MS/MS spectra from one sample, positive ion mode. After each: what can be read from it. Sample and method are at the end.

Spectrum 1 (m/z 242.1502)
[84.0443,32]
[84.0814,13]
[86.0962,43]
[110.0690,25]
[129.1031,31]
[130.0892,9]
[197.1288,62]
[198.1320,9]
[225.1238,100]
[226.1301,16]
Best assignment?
Ion C11H20N3O3+, likely [M+H]+ of C11H19N3O3; structure open. Confidence 0.80. Elutes at 67 s.
Structure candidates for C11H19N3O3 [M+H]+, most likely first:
CC(C)CC1NC(=O)C(CCC(N)=O)NC1=O (0.51)
3-(5-butan-2-yl-3,6-dioxopiperazin-2-yl)propanamide, CCC(C)C1NC(=O)C(CCC(N)=O)NC1=O (in silico) (0.04)
none of these (0.45)

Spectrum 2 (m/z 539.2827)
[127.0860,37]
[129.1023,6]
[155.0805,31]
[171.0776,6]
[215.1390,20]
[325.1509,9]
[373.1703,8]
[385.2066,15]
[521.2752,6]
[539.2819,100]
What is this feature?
Assigned ions: 385.2066 C17H29N4O6+, 373.1703 C15H25N4O7+, 325.1509 C14H21N4O5+, 215.1390 C10H19N2O3+, 155.0805 C7H11N2O2+, 127.0860 C6H11N2O+. Ion C24H39N6O8+, likely [M+H]+ of C24H38N6O8; structure open. Confidence 0.95. Elutes at 67 s.
Structure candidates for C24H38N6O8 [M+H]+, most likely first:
CC(C)C(NC(=O)C1CCCN1C(=O)CNC(=O)C1CC(O)CN1C(=O)C1CCCN1C(=O)CN)C(=O)O (in silico) (0.21)
none of these (0.79)

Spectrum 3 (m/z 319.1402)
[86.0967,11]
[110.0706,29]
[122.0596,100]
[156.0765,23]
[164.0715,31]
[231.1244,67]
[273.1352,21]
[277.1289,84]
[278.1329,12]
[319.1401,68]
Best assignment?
Ion C15H19N4O4+, likely [M+H]+ of C15H18N4O4; structure open. Confidence 0.90. Elutes at 67 s.
Structure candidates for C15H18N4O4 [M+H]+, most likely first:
CC(=O)c1cccn1CCC(=O)NC(Cc1cnc[nH]1)C(=O)O (in silico) (0.17)
none of these (0.83)

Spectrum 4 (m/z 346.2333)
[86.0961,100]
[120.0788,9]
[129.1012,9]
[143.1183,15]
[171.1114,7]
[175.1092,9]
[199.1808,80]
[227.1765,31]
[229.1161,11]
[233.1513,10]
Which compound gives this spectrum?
Ion C16H32N3O5+, likely [M+H]+ of C16H31N3O5; structure open. Confidence 0.98. Elutes at 67 s.

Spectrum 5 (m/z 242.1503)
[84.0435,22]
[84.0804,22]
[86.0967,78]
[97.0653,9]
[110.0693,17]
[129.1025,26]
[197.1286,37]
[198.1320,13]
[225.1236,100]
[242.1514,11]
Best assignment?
Ion C11H20N3O3+, likely [M+H]+ of C11H19N3O3; structure open. Confidence 0.79. Elutes at 68 s.
Structure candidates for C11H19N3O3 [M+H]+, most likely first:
CC(C)CC1NC(=O)C(CCC(N)=O)NC1=O (0.51)
3-(5-butan-2-yl-3,6-dioxopiperazin-2-yl)propanamide, CCC(C)C1NC(=O)C(CCC(N)=O)NC1=O (in silico) (0.04)
none of these (0.45)

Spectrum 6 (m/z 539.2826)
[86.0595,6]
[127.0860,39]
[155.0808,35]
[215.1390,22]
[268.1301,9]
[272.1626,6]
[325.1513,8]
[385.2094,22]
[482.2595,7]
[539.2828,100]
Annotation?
Ion C24H39N6O8+, likely [M+H]+ of C24H38N6O8; structure open. Confidence 0.97. Elutes at 68 s.
Structure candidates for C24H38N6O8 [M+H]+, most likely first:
CC(C)C(NC(=O)C1CCCN1C(=O)CNC(=O)C1CC(O)CN1C(=O)C1CCCN1C(=O)CN)C(=O)O (in silico) (0.21)
none of these (0.79)

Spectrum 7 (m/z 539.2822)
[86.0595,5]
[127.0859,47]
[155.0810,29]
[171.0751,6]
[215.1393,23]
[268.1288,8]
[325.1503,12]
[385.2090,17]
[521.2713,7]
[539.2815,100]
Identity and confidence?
Ion C24H39N6O8+, likely [M+H]+ of C24H38N6O8; structure open. Class: Polypeptides. Confidence 0.97. Elutes at 69 s.
Structure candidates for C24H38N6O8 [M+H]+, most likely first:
CC(C)C(NC(=O)C1CCCN1C(=O)CNC(=O)C1CC(O)CN1C(=O)C1CCCN1C(=O)CN)C(=O)O (in silico) (0.21)
none of these (0.79)

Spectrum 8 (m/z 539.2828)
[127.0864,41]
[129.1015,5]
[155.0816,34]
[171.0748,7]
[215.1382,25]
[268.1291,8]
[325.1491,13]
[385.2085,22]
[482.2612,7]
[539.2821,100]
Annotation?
Ion C24H39N6O8+, likely [M+H]+ of C24H38N6O8; structure open. Class: Polypeptides. Confidence 0.97. Elutes at 71 s.
Structure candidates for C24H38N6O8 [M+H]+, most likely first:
CC(C)C(NC(=O)C1CCCN1C(=O)CNC(=O)C1CC(O)CN1C(=O)C1CCCN1C(=O)CN)C(=O)O (in silico) (0.21)
none of these (0.79)

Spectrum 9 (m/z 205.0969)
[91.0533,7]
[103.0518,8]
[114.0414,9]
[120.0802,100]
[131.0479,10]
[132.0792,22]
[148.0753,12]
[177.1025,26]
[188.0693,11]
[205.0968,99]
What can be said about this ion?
Composition C11H13N2O2+; not identified further. Class: Carboxylic acids and derivatives. Confidence 1.00. Elutes at 76 s.

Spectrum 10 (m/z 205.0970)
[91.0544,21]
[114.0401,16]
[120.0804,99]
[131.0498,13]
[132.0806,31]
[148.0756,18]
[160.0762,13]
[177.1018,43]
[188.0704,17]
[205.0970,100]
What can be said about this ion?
Composition C11H13N2O2+; not identified further. Confidence 1.00. Elutes at 79 s.

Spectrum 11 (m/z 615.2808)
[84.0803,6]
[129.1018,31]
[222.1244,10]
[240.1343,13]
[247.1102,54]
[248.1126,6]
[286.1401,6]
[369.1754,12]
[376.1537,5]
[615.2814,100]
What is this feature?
Ion C26H43N6O9S+, likely [M+H]+ of C26H42N6O9S; structure open. Class: Polypeptides. Confidence 0.93. Elutes at 80 s.
Structure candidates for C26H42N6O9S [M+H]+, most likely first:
CSCCC(NC(=O)C1CCCN1C(=O)C(CCC(=O)O)NC(=O)C(CCCCN)NC(=O)C1CCC(=O)N1)C(=O)O (in silico) (0.23)
none of these (0.77)

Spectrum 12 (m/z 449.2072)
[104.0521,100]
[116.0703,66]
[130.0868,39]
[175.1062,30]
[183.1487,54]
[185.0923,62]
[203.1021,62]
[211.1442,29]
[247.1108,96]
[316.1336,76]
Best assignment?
Fragment formulas: 247.1108 C10H19N2O3S+, 116.0703 C5H10NO2+, 104.0521 C4H10NS+. Ion C18H33N4O7S+, likely [M+H]+ of C18H32N4O7S; structure open. Confidence 0.98. Elutes at 84 s.
Structure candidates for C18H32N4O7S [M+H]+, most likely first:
CSCCC(NC(=O)C(NC(=O)C(N)C(C)O)C(C)O)C(=O)N1CCCC1C(=O)O (0.47)
none of these (0.53)

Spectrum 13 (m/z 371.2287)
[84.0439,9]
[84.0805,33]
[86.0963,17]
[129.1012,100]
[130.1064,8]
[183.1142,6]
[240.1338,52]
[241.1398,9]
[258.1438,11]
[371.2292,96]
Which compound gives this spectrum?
Assigned ions: 258.1438 C11H20N3O4+, 240.1338 C11H18N3O3+, 86.0963 C5H12N+, 84.0805 C5H10N+. Composition C17H31N4O5+; not identified further. Confidence 1.00. Elutes at 85 s.
Structure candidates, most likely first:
Glu-Lys-Leu, CC(C)CC(NC(=O)C(CCCCN)NC(=O)C(N)CCC(=O)O)C(=O)O as [M+H-H2O]+ (0.06)
CC(C)CC(NC(=O)C(CCCCN)NC(=O)C1CCC(=O)N1)C(=O)O as [M+H]+ (in silico) (0.04)
Glu-Lys-Ile, CCC(C)C(NC(=O)C(CCCCN)NC(=O)C(N)CCC(=O)O)C(=O)O as [M+H-H2O]+ (0.04)
none of these (0.86)

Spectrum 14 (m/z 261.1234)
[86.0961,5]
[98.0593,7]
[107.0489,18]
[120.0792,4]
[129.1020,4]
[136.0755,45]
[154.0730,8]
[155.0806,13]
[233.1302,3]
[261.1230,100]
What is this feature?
Assigned ions: 136.0755 C8H10NO+, 107.0489 C7H7O+. Tentative: cyclo(tyrosyl-prolyl) (C14H16N2O3, [M+H]+), O=C1C(Cc2ccc(O)cc2)N=C(O)C2CCCN12, or a close isomer. Elutes at 86 s.

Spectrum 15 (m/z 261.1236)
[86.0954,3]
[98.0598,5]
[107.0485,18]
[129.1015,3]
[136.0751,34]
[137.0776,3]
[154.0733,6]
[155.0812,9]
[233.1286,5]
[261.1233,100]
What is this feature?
Tentative: cyclo(tyrosyl-prolyl) (C14H16N2O3, [M+H]+), O=C1C(Cc2ccc(O)cc2)N=C(O)C2CCCN12, or a close isomer. Elutes at 87 s.

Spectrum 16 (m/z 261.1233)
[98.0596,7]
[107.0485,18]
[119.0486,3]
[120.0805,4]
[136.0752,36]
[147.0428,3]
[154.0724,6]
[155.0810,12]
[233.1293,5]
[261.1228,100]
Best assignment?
[M+H]+ of C14H16N2O3. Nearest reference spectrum cyclo(tyrosyl-prolyl), O=C1C(Cc2ccc(O)cc2)N=C(O)C2CCCN12; the fit is partial, so an isomer is as likely. Elutes at 88 s.

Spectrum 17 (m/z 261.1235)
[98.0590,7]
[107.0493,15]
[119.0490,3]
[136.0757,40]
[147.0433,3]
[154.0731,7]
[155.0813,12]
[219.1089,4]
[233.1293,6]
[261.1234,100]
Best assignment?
Formula C14H16N2O3, ion [M+H]+. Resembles cyclo(tyrosyl-prolyl) (O=C1C(Cc2ccc(O)cc2)N=C(O)C2CCCN12) but not peak for peak; possibly an isomer. Elutes at 89 s.

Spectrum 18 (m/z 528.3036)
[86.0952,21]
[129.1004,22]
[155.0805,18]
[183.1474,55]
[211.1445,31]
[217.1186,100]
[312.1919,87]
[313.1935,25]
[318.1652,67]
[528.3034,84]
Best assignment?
Ion C24H42N5O8+, likely [M+H]+ of C24H41N5O8; structure open. Confidence 0.96. Elutes at 91 s.

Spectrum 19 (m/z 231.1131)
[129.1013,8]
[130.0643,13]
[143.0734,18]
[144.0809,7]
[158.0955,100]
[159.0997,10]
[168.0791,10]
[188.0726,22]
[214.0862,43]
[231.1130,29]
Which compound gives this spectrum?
Formula C13H14N2O2, ion [M+H]+. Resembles Tetrahydroharman-3-carboxylic acid (CC1NC(C(=O)O)Cc2c1[nH]c1ccccc21) but not peak for peak; possibly an isomer. Elutes at 92 s.

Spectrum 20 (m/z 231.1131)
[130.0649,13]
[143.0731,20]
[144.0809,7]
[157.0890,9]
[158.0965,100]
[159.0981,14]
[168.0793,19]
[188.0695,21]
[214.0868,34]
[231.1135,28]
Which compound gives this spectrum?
Putatively Tetrahydroharman-3-carboxylic acid (C13H14N2O2, [M+H]+): CC1NC(C(=O)O)Cc2c1[nH]c1ccccc21 Isomers are not excluded. Elutes at 93 s.

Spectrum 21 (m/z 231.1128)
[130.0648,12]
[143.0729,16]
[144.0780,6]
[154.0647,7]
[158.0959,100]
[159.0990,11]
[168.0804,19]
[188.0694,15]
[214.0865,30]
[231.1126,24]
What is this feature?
[M+H]+, C13H14N2O2, O=C(O)C1Cc2c([nH]c3ccccc23)C(C)N1, Tetrahydroharman-3-carboxylic acid [level 2]. Elutes at 94 s.

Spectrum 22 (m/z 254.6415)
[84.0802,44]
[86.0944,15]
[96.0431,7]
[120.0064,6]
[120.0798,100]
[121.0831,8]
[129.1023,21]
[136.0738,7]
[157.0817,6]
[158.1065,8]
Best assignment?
Unknown. Elutes at 95 s.

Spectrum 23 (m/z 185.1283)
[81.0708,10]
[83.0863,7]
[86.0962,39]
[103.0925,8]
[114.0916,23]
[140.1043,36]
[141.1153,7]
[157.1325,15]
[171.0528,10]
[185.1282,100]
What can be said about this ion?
Peaks explained: 157.1325 C8H17N2O+, 114.0916 C6H12NO+, 86.0962 C5H12N+, 81.0708 C6H9+. Composition C9H17N2O2+; not identified further. Confidence 0.94. Elutes at 96 s.

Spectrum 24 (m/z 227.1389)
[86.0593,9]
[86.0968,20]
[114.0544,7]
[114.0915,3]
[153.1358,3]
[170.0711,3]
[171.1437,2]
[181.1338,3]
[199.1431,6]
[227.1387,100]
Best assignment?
Losses: CO (carbon monoxide) to 199.1431. Marker ions: 86.0968 leucine/isoleucine immonium. Level 3: C11H18N2O3 | [M+H]+ | cyclo(L-Leu-L-4-Hyp) or isomer | CC(C)CC1NC(=O)C2CC(O)CN2C1=O. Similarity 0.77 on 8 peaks. Elutes at 97 s.

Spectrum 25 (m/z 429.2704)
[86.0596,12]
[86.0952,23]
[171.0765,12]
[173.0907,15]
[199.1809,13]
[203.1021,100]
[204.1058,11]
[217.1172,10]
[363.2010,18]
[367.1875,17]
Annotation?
Ion C20H37N4O6+, likely [M+H]+ of C20H36N4O6; structure open. Confidence 0.94. Elutes at 102 s.

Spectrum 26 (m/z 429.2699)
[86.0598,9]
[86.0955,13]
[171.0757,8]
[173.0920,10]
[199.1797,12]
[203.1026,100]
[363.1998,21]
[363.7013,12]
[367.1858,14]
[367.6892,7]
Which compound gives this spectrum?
Fragment formulas: 363.1998 C18H27N4O4+, 203.1026 C8H15N2O4+, 86.0955 C5H12N+. Ion C20H37N4O6+, likely [M+H]+ of C20H36N4O6; structure open. Confidence 0.96. Elutes at 103 s.

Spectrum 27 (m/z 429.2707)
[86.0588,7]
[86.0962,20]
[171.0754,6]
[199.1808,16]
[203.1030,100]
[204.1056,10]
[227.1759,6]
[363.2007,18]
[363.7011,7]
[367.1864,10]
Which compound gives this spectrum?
Ion C20H37N4O6+, likely [M+H]+ of C20H36N4O6; structure open. Confidence 0.96. Elutes at 104 s.

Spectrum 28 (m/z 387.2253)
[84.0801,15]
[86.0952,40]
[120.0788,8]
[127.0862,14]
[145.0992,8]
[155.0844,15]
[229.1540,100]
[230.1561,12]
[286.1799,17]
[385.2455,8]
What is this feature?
Assigned ions: 229.1540 C11H21N2O3+, 86.0952 C5H12N+. Ion C17H31N4O6+, likely [M+H]+ of C17H30N4O6; structure open. Confidence 0.95. Elutes at 104 s.

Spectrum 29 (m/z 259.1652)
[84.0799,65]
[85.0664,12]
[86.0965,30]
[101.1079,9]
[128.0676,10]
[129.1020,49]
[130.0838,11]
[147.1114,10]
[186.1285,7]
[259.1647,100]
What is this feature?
Peaks explained: 147.1114 C6H15N2O2+, 101.1079 C5H13N2+, 86.0965 C5H12N+, 84.0799 C5H10N+. Ion C12H23N2O4+, likely [M+H]+ of C12H22N2O4; structure open. Class: Carboxylic acids and derivatives. Confidence 0.93. Elutes at 105 s.

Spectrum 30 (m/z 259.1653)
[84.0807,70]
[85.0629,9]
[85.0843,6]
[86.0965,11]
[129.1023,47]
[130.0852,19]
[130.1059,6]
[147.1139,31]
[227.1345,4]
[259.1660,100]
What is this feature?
Ion C12H23N2O4+, likely [M+H]+ of C12H22N2O4; structure open. Class: Carboxylic acids and derivatives. Confidence 0.93. Elutes at 106 s.

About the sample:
Study organism: Homo sapiens
Instrument: maXis
Study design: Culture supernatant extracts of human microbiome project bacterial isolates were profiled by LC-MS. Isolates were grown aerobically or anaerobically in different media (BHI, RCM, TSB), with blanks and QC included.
Sample metadata: method: C18 reverse phase, positive ESI, maXis Impact HD; material: culture supernatant; medium: reinforced clostridial medium; setting: aerobic; extract: SPE, 100% methanol elution
Project: HMP cultures full set
Keywords: bacteria, cultures, gut
